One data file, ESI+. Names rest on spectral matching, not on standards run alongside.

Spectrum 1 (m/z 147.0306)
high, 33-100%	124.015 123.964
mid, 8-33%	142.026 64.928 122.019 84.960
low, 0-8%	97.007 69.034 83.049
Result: No confident match or formula. tR 4.3 min.

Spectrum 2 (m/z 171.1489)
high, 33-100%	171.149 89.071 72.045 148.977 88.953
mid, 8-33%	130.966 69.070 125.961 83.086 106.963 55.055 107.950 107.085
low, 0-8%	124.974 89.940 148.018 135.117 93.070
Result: Ion formula C9H19N2O+; adduct and structure open. tR 4.3 min.
Peaks:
  55.055 C4H7+ loss of C5H12N2O
  69.070 C5H9+ loss of C4H10N2O
  72.045 C3H6NO+ loss of C6H13N
  83.086 C6H11+ loss of C3H8N2O
  89.071 C3H9N2O+ loss of C6H10
  93.070 C7H9+ loss of C2H10N2O
  107.085 C8H11+ loss of CH8N2O
  171.149 precursor
Possible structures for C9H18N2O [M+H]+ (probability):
  0.37 3-Cyclohexyl-1,1-dimethylurea, CN(C)C(=O)NC1CCCCC1
  0.63 other

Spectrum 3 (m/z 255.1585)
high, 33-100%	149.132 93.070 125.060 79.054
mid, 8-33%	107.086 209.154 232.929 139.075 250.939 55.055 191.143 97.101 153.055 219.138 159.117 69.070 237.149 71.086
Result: Likely formula C14H22O4 ([M+H]+, ion C14H23O4+). tR 3.8 min.
Peaks:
  55.055 C4H7+
  69.070 C5H9+ loss of C9H14O4
  71.086 C5H11+ loss of C9H12O4
  79.054 C6H7+ loss of C8H16O4
  93.070 C7H9+ loss of C7H14O4
  97.101 C7H13+ loss of C7H10O4
  107.086 C8H11+ loss of C6H12O4
  125.060 C7H9O2+ loss of C7H14O2
  139.075 C8H11O2+ loss of C6H12O2
  149.132 C11H17+ loss of C3H6O4
  153.055 C8H9O3+ loss of C6H14O
  159.117 C12H15+ loss of C2H8O4
  191.143 C13H19O+ loss of CH2O2 + H2O
  209.154 C13H21O2+ loss of CH2O2
  219.138 C14H19O2+ loss of 2 H2O
  237.149 C14H21O3+ loss of H2O
Possible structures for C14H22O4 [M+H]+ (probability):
  0.44 C=C1C(=O)OC(CCCCCCCC)C1C(=O)O
  0.12 4-octyl-3,3a,4,6a-tetrahydrofuro[2,3-c]furan-2,6-dione, CCCCCCCCC1OC(=O)C2OC(=O)CC12
  0.44 other

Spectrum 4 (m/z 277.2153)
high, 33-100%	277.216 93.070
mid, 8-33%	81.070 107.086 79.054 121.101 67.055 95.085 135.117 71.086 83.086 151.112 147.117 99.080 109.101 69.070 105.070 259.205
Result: Ion formula C18H29O2+; adduct and structure open. tR 4.4 min.
Peaks:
  67.055 C5H7+
  69.070 C5H9+
  71.086 C5H11+
  79.054 C6H7+ loss of C12H22O2
  81.070 C6H9+ loss of C12H20O2
  83.086 C6H11+ loss of C12H18O2
  93.070 C7H9+ loss of C11H20O2
  95.085 C7H11+ loss of C11H18O2
  99.080 C6H11O+ loss of C12H18O
  105.070 C8H9+ loss of C10H20O2
  107.086 C8H11+ loss of C10H18O2
  109.101 C8H13+ loss of C10H16O2
  121.101 C9H13+ loss of C9H16O2
  135.117 C10H15+ loss of C8H14O2
  147.117 C11H15+ loss of C7H14O2
  151.112 C10H15O+ loss of C8H14O
  259.205 C18H27O+ loss of H2O
  277.216 precursor

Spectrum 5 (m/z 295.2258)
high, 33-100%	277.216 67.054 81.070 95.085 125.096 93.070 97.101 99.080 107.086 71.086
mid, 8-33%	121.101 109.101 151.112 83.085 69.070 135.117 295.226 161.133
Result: Ion formula C18H31O3+; adduct and structure open. tR 4.4 min.
Peaks:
  67.054 C5H7+
  69.070 C5H9+
  71.086 C5H11+
  81.070 C6H9+
  83.085 C6H11+
  93.070 C7H9+
  95.085 C7H11+
  97.101 C7H13+ loss of C11H18O3
  99.080 C6H11O+ loss of C12H20O2
  107.086 C8H11+ loss of C10H20O3
  109.101 C8H13+ loss of C10H18O3
  121.101 C9H13+ loss of C9H18O3
  125.096 C8H13O+ loss of C10H18O2
  135.117 C10H15+ loss of C8H16O3
  151.112 C10H15O+ loss of C8H16O2
  161.133 C12H17+ loss of C6H14O3
  277.216 C18H29O2+ loss of H2O
  295.226 precursor

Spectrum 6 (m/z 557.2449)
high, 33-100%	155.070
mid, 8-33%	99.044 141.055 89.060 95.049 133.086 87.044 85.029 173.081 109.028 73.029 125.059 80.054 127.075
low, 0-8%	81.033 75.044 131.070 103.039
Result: Ion formula C23H41O15+; adduct and structure open. tR 4.5 min.
Peaks:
  73.029 C3H5O2+
  75.044 C3H7O2+
  81.033 C5H5O+
  85.029 C4H5O2+
  87.044 C4H7O2+
  89.060 C4H9O2+
  95.049 C6H7O+
  99.044 C5H7O2+
  103.039 C4H7O3+
  109.028 C6H5O2+
  125.059 C7H9O2+
  127.075 C7H11O2+
  131.070 C6H11O3+
  133.086 C6H13O3+
  141.055 C7H9O3+
  155.070 C8H11O3+
  173.081 C8H13O4+

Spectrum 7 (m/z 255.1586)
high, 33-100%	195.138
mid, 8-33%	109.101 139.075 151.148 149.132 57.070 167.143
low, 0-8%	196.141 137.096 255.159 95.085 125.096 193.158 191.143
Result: Ion formula C14H23O4+; adduct and structure open. tR 4.7 min.
Peaks:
  57.070 C4H9+ loss of C10H14O4
  95.085 C7H11+ loss of C7H12O4
  109.101 C8H13+ loss of C6H10O4
  125.096 C8H13O+ loss of C6H10O3
  137.096 C9H13O+ loss of C5H10O3
  139.075 C8H11O2+ loss of C6H12O2
  149.132 C11H17+ loss of C3H6O4
  151.148 C11H19+ loss of C3H4O4
  167.143 C11H19O+ loss of C3H4O3
  191.143 C13H19O+ loss of CH2O2 + H2O
  193.158 C13H21O+ loss of CH2O3
  195.138 C12H19O2+ loss of C2H4O2
  255.159 precursor

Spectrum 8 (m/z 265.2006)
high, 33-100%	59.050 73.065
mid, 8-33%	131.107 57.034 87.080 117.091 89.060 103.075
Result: Ion formula C13H29O5+; adduct and structure open. Likely class: Organooxygen compounds. tR 3.4 min.
Peaks:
  57.034 C3H5O+
  59.050 C3H7O+
  73.065 C4H9O+ loss of C9H20O4
  87.080 C5H11O+ loss of C8H18O4
  89.060 C4H9O2+ loss of C9H20O3
  103.075 C5H11O2+ loss of C8H18O3
  117.091 C6H13O2+ loss of C7H16O3
  131.107 C7H15O2+ loss of C6H14O3

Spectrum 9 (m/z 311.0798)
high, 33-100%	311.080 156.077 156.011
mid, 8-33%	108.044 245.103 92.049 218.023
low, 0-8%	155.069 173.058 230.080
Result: C12H14N4O4S, seen as [M+H]+. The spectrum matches Sulfadimethoxine, COc1cc(NS(=O)(=O)c2ccc(N)cc2)nc(OC)n1 (MSI level 2). The isomer Sulfadoxine (COc1ncnc(NS(=O)(=O)c2ccc(N)cc2)c1OC) fits about as well. Compound class: Benzenoids / Benzene and substituted derivatives. tR 3.6 min.
Peaks:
  92.049 C6H6N+
  108.044 C6H6NO+
  156.011 C6H6NO2S+ loss of C6H9N3O2
  156.077 C6H10N3O2+ loss of C6H5NO2S
  218.023 C6H8N3O4S+ loss of C6H7N
  245.103 C12H13N4O2+ loss of H2O2S
  311.080 precursor

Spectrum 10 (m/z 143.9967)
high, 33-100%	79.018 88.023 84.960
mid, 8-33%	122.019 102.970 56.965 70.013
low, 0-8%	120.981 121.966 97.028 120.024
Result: Unknown. tR 4.3 min.

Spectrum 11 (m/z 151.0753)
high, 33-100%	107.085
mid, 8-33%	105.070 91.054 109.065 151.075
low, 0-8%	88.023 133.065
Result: Likely formula C9H10O2 ([M+H]+, ion C9H11O2+). Likely class: Benzene and substituted derivatives. tR 4.1 min.
Peaks:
  91.054 C7H7+ loss of C2H4O2
  105.070 C8H9+ loss of CH2O2
  107.085 C8H11+ loss of CO2
  109.065 C7H9O+ loss of C2H2O
  133.065 C9H9O+ loss of H2O
  151.075 precursor
Possible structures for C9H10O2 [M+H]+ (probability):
  0.23 3,4-Dimethylbenzoic acid, Cc1ccc(C(=O)O)cc1C
  0.09 Hydrocinnamic acid, O=C(O)CCc1ccccc1
  0.08 3,5-dimethylbenzoic acid, Cc1cc(C)cc(C(=O)O)c1
  0.07 2,3-dimethylbenzoic acid, Cc1cccc(C(=O)O)c1C
  0.05 2,4-dimethylbenzoic acid, Cc1ccc(C(=O)O)c(C)c1
  0.48 other

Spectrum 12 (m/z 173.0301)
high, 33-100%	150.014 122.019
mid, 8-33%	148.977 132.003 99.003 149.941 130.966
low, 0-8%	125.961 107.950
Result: No annotation. tR 3.5 min.

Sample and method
Sample origin: Homo sapiens
MS platform: Q Exactive
Preparation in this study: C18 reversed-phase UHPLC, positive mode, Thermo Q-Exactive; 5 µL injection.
Method: C18 reversed-phase, positive mode, Q Exactive
Time: 10:00
Project: SEED - - part 1 Jan 2018
Keywords: SEED, Human
